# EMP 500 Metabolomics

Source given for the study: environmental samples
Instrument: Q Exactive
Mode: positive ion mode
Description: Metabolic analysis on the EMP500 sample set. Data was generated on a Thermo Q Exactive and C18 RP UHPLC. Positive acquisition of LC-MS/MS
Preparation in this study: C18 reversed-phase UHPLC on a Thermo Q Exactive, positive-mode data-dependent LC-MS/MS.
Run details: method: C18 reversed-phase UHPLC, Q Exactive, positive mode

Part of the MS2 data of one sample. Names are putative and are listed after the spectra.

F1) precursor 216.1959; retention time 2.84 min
55.055;24 "C4H7+"
69.070;21 "C5H9+"
81.070;31 "C6H9+"
83.086;59 "C6H11+"
97.101;39 "C7H13+"
107.086;28 "C8H11+"
121.101;30 "C9H13+"
163.148;100 "C12H19+"
181.158;42 "C12H21O+"
198.186;21 "C12H24NO+"
F2) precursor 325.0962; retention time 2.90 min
92.049;11 "C6H6N+"
108.044;30 "C6H6NO+"
133.101;8
142.061;36 "C5H8N3O2+"
156.011;98 "C6H6NO2S+"
170.092;33 "C7H12N3O2+"
231.088;6
259.119;7
297.065;20
325.096;100 "C13H17N4O4S+ (precursor)"
F3) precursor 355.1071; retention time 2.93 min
89.060;7 "C4H9O2+"
200.082;6 "C11H10N3O+"
243.087;16 "C12H11N4O2+"
244.095;17 "C12H12N4O2+•"
257.103;14 "C13H13N4O2+"
259.119;85 "C13H15N4O2+"
260.122;6
305.070;100 "C13H13N4O3S+"
306.072;8
323.083;10 "C13H15N4O4S+"
F4) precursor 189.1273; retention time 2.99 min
88.952;6
105.069;5 "C8H9+"
119.085;14 "C9H11+"
145.101;21 "C11H13+"
147.117;25 "C11H15+"
156.093;22 "C12H12+•"
159.117;13 "C12H15+"
171.117;54 "C13H15+"
174.105;5
189.127;100 "C13H17O+ (precursor)"
F5) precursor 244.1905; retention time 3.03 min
57.070;5 "C4H9+"
83.086;5 "C6H11+"
86.060;5 "C4H8NO+"
95.086;5 "C7H11+"
100.076;12 "C5H10NO+"
163.147;18 "C12H19+"
180.175;25 "C12H22N+"
226.181;100 "C13H24NO2+"
226.216;81
227.183;6
F6) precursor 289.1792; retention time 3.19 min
83.049;100 "C5H7O+"
91.054;57 "C7H7+"
99.044;56 "C5H7O2+"
111.044;66 "C6H7O2+"
129.055;54 "C6H9O3+"
129.070;60 "C10H9+"
169.101;55 "C13H13+"
211.149;62 "C16H19+"
271.168;75 "C18H23O2+"
289.180;75 "C18H25O3+ (precursor)"
F7) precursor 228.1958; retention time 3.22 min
67.055;25 "C5H7+"
81.070;37 "C6H9+"
83.086;41 "C6H11+"
95.085;100 "C7H11+"
97.101;29 "C7H13+"
109.101;59 "C8H13+"
119.085;19 "C9H11+"
133.101;19 "C10H13+"
175.148;56 "C13H19+"
193.159;25 "C13H21O+"
F8) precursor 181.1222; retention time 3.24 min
55.055;14 "C4H7+"
56.965;21
107.086;21 "C8H11+"
111.044;100 "C6H7O2+"
125.060;28 "C7H9O2+"
135.080;18 "C9H11O+"
135.117;19 "C10H15+"
145.101;16 "C11H13+"
163.112;16 "C11H15O+"
181.122;18 "C11H17O2+ (precursor)"
F9) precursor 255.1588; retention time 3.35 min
57.070;8 "C4H9+"
109.101;17 "C8H13+"
137.096;6 "C9H13O+"
139.075;13 "C8H11O2+"
149.133;11 "C11H17+"
151.148;12 "C11H19+"
167.143;8 "C11H19O+"
195.138;100 "C12H19O2+"
196.141;5
255.159;8 "C14H23O4+ (precursor)"
F10) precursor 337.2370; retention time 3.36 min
67.054;63 "C5H7+"
81.070;100 "C6H9+"
91.055;40 "C7H7+"
93.070;68 "C7H9+"
95.086;93 "C7H11+"
117.070;42 "C9H9+"
119.085;49 "C9H11+"
131.086;38 "C10H11+"
139.076;51 "C8H11O2+"
301.215;80 "C20H29O2+"
F11) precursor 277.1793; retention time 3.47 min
81.070;12 "C6H9+"
109.065;6 "C7H9O+"
111.044;13 "C6H7O2+"
137.060;100 "C8H9O2+"
138.063;5
147.117;5 "C11H15+"
161.096;5 "C11H13O+"
203.180;5 "C15H23+"
231.174;7 "C16H23O+"
277.179;6 "C17H25O3+ (precursor)"
F12) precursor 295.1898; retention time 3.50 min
81.070;7 "C6H9+"
111.044;14 "C6H7O2+"
137.060;100 "C8H9O2+"
147.117;5 "C11H15+"
175.112;5 "C12H15O+"
203.180;8 "C15H23+"
231.174;12 "C16H23O+"
249.185;12 "C16H25O2+"
277.179;37 "C17H25O3+"
295.190;15 "C17H27O4+ (precursor)"

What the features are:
F1 (216.1959): The ion is C12H26NO2+. Estimated probability 1.00.
F2 (325.0962): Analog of sulfacytine (CCn1ccc(NS(=O)(=O)c2ccc(N)cc2)nc1=O); mass difference +30.0106, +CH2O. Formula C13H16N4O4S, [M+H]+. The scaffold is a hypothesis.
F3 (355.1071): Likely formula C14H18N4O5S ([M+H]+, ion C14H19N4O5S+).
F4 (189.1273): The ion is C13H17O+.
F5 (244.1905): Likely formula C13H25NO3 ([M+H]+, ion C13H26NO3+). Estimated probability 0.97.
Possible structures for C13H25NO3 [M+H]+ (probability): 0.09 13-amino-13-oxotridecanoic acid, NC(=O)CCCCCCCCCCCC(=O)O (in silico); 0.05 N-Undecanoylglycine, CCCCCCCCCCC(=O)NCC(=O)O; 0.86 something else
F6 (289.1792): The ion is C18H25O3+. Estimated probability 1.00.
F7 (228.1958): The ion is C13H26NO2+. Likely class: Fatty Acyls.
F8 (181.1222): The ion is C11H17O2+.
F9 (255.1588): The ion is C14H23O4+. Estimated probability 0.99.
F10 (337.2370): The ion is C20H33O4+. Estimated probability 1.00.
F11 (277.1793): The ion is C17H25O3+.
F12 (295.1898): The ion is C17H27O4+. Estimated probability 0.99.
